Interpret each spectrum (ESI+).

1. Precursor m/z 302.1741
81.0699 : 14 = C6H9+
83.0491 : 35 = C5H7O+
84.0443 : 22 = C4H6NO+
86.0599 : 9 = C4H8NO+
95.0853 : 8 = C7H11+
107.0853 : 12 = C8H11+
113.0595 : 7 = C6H9O2+
122.1088 : 10
123.1165 : 95 = C9H15+
125.0958 : 13 = C8H13O+
228.1378 : 39 = C15H18NO+
256.1688 : 12 = C17H22NO+
266.1535 : 9 = C18H20NO+
284.1636 : 100 = C18H22NO2+
C18H24NO3+; most likely C18H23NO3 as [M+H]+. No structure assigned. RT = 9.7 min

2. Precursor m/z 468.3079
86.0964 : 15 = C5H12N+
101.0595 : 4 = C5H9O2+
104.1068 : 82 = C5H14NO+
124.9997 : 7 = C2H6O4P+
184.0730 : 100 = C5H15NO4P+
285.2417 : 4
450.2974 : 11 = C22H45NO6P+
468.3074 : 22 = C22H47NO7P+ precursor
Lipid: LPC 14:0 (C22H46NO7P, [M+H]+). The spectrum gives chain length, not branching or attachment site. RT = 9.7 min

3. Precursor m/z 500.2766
79.0543 : 20 = C6H7+
81.0699 : 20 = C6H9+
91.0541 : 26 = C7H7+
93.0698 : 25 = C7H9+
95.0854 : 19 = C7H11+
105.0697 : 16 = C8H9+
107.0853 : 16 = C8H11+
117.0697 : 15 = C9H9+
119.0854 : 20 = C9H11+
129.0544 : 14 = C6H9O3+
131.0853 : 21 = C10H11+
133.1009 : 12 = C10H13+
145.1010 : 14 = C11H13+
359.2576 : 100 = C23H35O3+
[M+H]+ of LPE 20:5, C25H42NO7P (rule-based lipid annotation). Double-bond position and branching are not determined. RT = 9.6 min

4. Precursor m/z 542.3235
86.0963 : 20 = C5H12N+
104.1068 : 79 = C5H14NO+
124.9995 : 9 = C2H6O4P+
184.0729 : 100 = C5H15NO4P+
524.3124 : 6 = C28H47NO6P+
542.3229 : 15 = C28H49NO7P+ precursor
LPC 20:5, C28H48NO7P, [M+H]+; lysophosphatidylcholine by its class-specific fragments. Double-bond position and branching are not determined. RT = 9.7 min

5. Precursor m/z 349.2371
95.0854 : 45 = C7H11+
119.0854 : 48 = C9H11+
131.0852 : 46 = C10H11+
133.1008 : 43 = C10H13+
145.1008 : 44 = C11H13+
159.1167 : 56 = C12H15+
173.1320 : 48 = C13H17+
215.1792 : 100 = C16H23+
220.1774 : 71
229.1943 : 50 = C17H25+
233.1165 : 53 = C14H17O3+
239.1790 : 59 = C18H23+
257.1894 : 96 = C18H25O+
349.2365 : 85 = C21H33O4+ precursor
Composition C21H33O4+; not identified further. RT = 9.7 min

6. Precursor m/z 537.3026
259.1662 : 2
303.1912 : 8
309.1296 : 4 = C14H22NaO6+
321.2021 : 7 = C17H30NaO4+
385.2706 : 3 = C23H38NaO3+
393.1874 : 6 = C19H30NaO7+
429.2601 : 13 = C24H38NaO5+
447.2697 : 3 = C24H40NaO6+
501.2807 : 2
519.2917 : 56 = C27H44NaO8+
537.3023 : 100 = C27H46NaO9+ precursor
C27H46NaO9+; most likely C27H46O9 as [M+Na]+. No structure assigned. RT = 9.6 min

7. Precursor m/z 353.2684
95.0853 : 63 = C7H11+
107.0853 : 74 = C8H11+
109.1010 : 69 = C8H13+
119.0853 : 83 = C9H11+
121.1008 : 50
133.1007 : 53 = C10H13+
145.1010 : 65 = C11H13+
159.1166 : 53 = C12H15+
173.1321 : 68 = C13H17+
175.1478 : 79 = C13H19+
187.1478 : 60 = C14H19+
287.2357 : 100 = C20H31O+
299.2356 : 71 = C21H31O+
317.2462 : 94 = C21H33O2+
C21H37O4+; most likely C21H36O4 as [M+H]+. No structure assigned. RT = 9.9 min

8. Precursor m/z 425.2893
81.0698 : 12 = C6H9+
83.0491 : 9 = C5H7O+
93.0697 : 12 = C7H9+
95.0490 : 33 = C6H7O+
107.0853 : 8 = C8H11+
109.0646 : 10 = C7H9O+
109.1010 : 100 = C8H13+
121.1009 : 9
123.1165 : 9 = C9H15+
135.1164 : 8 = C10H15+
151.1114 : 9 = C10H15O+
155.0699 : 33 = C8H11O3+
159.1165 : 10 = C12H15+
193.1583 : 14 = C13H21O+
Composition C24H41O6+; not identified further. RT = 9.6 min

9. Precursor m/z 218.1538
106.0649 : 3
120.0442 : 100 = C7H6NO+
135.9262 : 4
148.1113 : 4 = C10H14N+
153.9367 : 12
155.1061 : 4
156.0795 : 3
158.0813 : 6
158.0956 : 4 = C11H12N+
171.1039 : 3
200.1427 : 44 = C14H18N+
218.1532 : 86 = C14H20NO+ precursor
C14H20NO+; most likely C14H19NO as [M+H]+. No structure assigned. RT = 9.6 min

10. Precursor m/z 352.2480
81.0699 : 8 = C6H9+
95.0853 : 9 = C7H11+
107.0854 : 6 = C8H11+
109.1012 : 7 = C8H13+
142.9383 : 14
149.0961 : 6 = C10H13O+
215.1428 : 17
285.1840 : 26 = C19H25O2+
299.1991 : 9 = C20H27O2+
303.1933 : 17
311.1259 : 33
311.1837 : 7
317.2103 : 100 = C20H29O3+
335.2207 : 78 = C20H31O4+
C20H34NO4+; most likely C20H30O4 as [M+NH4]+. No structure assigned. RT = 9.8 min

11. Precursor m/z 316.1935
102.0911 : 6 = C5H12NO+
113.0417 : 5 = C6H9S+
127.0573 : 7 = C7H11S+
135.1166 : 10 = C10H15+
138.1275 : 6 = C9H16N+
149.0594 : 15 = C9H9O2+
150.0629 : 15
157.1043 : 6 = C9H17S+
169.1042 : 98 = C10H17S+
186.1307 : 27 = C10H20NS+
215.1097 : 100 = C11H19O2S+
232.1361 : 56 = C11H22NO2S+
270.1879 : 12 = C15H28NOS+
316.1941 : 5 = C16H30NO3S+ precursor
C16H30NO3S+; most likely C16H29NO3S as [M+H]+. No structure assigned. RT = 9.9 min

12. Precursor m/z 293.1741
95.0853 : 46 = C7H11+
107.0854 : 34 = C8H11+
109.1011 : 41 = C8H13+
121.1010 : 32
131.0854 : 93 = C10H11+
149.0957 : 33 = C10H13O+
151.1114 : 34 = C10H15O+
159.1165 : 32 = C12H15+
190.9624 : 32
203.1061 : 68 = C13H15O2+
247.1689 : 77 = C16H23O2+
275.1638 : 78 = C17H23O3+
275.1995 : 55
293.1741 : 100 = C17H25O4+ precursor
Composition C17H25O4+; not identified further. RT = 9.8 min

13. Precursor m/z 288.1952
95.0854 : 15 = C7H11+
106.0650 : 14 = C7H8N+
125.0958 : 44 = C8H13O+
139.1114 : 15 = C9H15O+
146.0961 : 40 = C10H12N+
149.1323 : 34 = C11H17+
162.1275 : 33 = C11H16N+
167.1428 : 46 = C11H19O+
172.1114 : 16 = C12H14N+
200.1429 : 100 = C14H18N+
214.1586 : 46 = C15H20N+
218.1536 : 74 = C14H20NO+
232.1691 : 59 = C15H22NO+
288.1949 : 48 = C18H26NO2+ precursor
Composition C18H26NO2+; not identified further. RT = 9.8 min

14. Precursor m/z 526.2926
79.0542 : 16 = C6H7+
81.0699 : 13 = C6H9+
91.0541 : 18 = C7H7+
93.0697 : 19 = C7H9+
95.0853 : 11 = C7H11+
105.0697 : 13 = C8H9+
107.0853 : 9 = C8H11+
117.0696 : 7 = C9H9+
119.0853 : 11 = C9H11+
121.1009 : 6
131.0852 : 10 = C10H11+
133.1008 : 6 = C10H13+
145.1008 : 6 = C11H13+
385.2729 : 100 = C25H37O3+
Fragments are those of a lysophosphatidylethanolamine. Mass fits LPE 22:6, C27H44NO7P, as [M+H]+. RT = 9.9 min

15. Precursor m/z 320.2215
81.0698 : 33 = C6H9+
95.0854 : 29 = C7H11+
109.1010 : 68 = C8H13+
113.0594 : 28 = C6H9O2+
121.1009 : 24
123.1165 : 27 = C9H15+
127.0751 : 50 = C7H11O2+
239.1606 : 31
271.1671 : 29
278.2104 : 37 = C17H28NO2+
285.1844 : 62 = C19H25O2+
302.2148 : 27
303.1951 : 71 = C19H27O3+
320.2227 : 100 = C19H30NO3+ precursor
Composition C19H30NO3+; not identified further. RT = 9.6 min

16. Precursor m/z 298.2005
137.0959 : 100 = C9H13O+
141.0543 : 7 = C7H9O3+
179.1064 : 23 = C11H15O2+
197.1169 : 7 = C11H17O3+
280.2626 : 15
Composition C16H28NO4+; not identified further. RT = 9.8 min

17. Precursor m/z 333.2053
81.0699 : 23 = C6H9+
93.0698 : 23 = C7H9+
95.0853 : 30 = C7H11+
105.0697 : 24 = C8H9+
107.0854 : 28 = C8H11+
109.1010 : 25 = C8H13+
119.0853 : 25 = C9H11+
121.1010 : 22
145.1010 : 21 = C11H13+
159.1167 : 21 = C12H15+
167.1428 : 34 = C11H19O+
287.1985 : 21
315.1945 : 49 = C20H27O3+
333.2040 : 100 = C20H29O4+ precursor
Composition C20H29O4+; not identified further. RT = 9.8 min

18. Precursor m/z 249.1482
85.0648 : 24 = C5H9O+
95.0853 : 19 = C7H11+
107.0854 : 17 = C8H11+
119.0854 : 20 = C9H11+
121.1010 : 22
133.1010 : 19 = C10H13+
135.0803 : 28 = C9H11O+
147.1166 : 18 = C11H15+
171.1166 : 17 = C13H15+
179.0704 : 17 = C10H11O3+
189.1272 : 24 = C13H17O+
231.1376 : 68 = C15H19O2+
231.1732 : 18
249.1481 : 100 = C15H21O3+ precursor
Composition C15H21O3+; not identified further. RT = 9.7 min

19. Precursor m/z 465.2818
93.0682 : 1
107.0837 : 1
167.1043 : 1
195.0992 : 2 = C9H16NaO3+
237.1091 : 2 = C11H18NaO4+
303.1919 : 7 = C17H28NaO3+
321.1650 : 7
321.2016 : 13
339.1772 : 2 = C16H28NaO6+
359.2549 : 3 = C21H36NaO3+
361.1977 : 2 = C19H30NaO5+
429.2597 : 2
447.2707 : 35 = C24H40NaO6+
465.2815 : 100 = C24H42NaO7+ precursor
C24H42NaO7+; most likely C24H42O7 as [M+Na]+. No structure assigned. RT = 9.6 min

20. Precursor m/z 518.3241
86.0963 : 15 = C5H12N+
104.1068 : 47 = C5H14NO+
124.9995 : 7 = C2H6O4P+
184.0730 : 100 = C5H15NO4P+
500.3125 : 5 = C26H47NO6P+
518.3249 : 11 = C26H49NO7P+ precursor
Lipid: LPC 18:3 (C26H48NO7P, [M+H]+). RT = 9.7 min
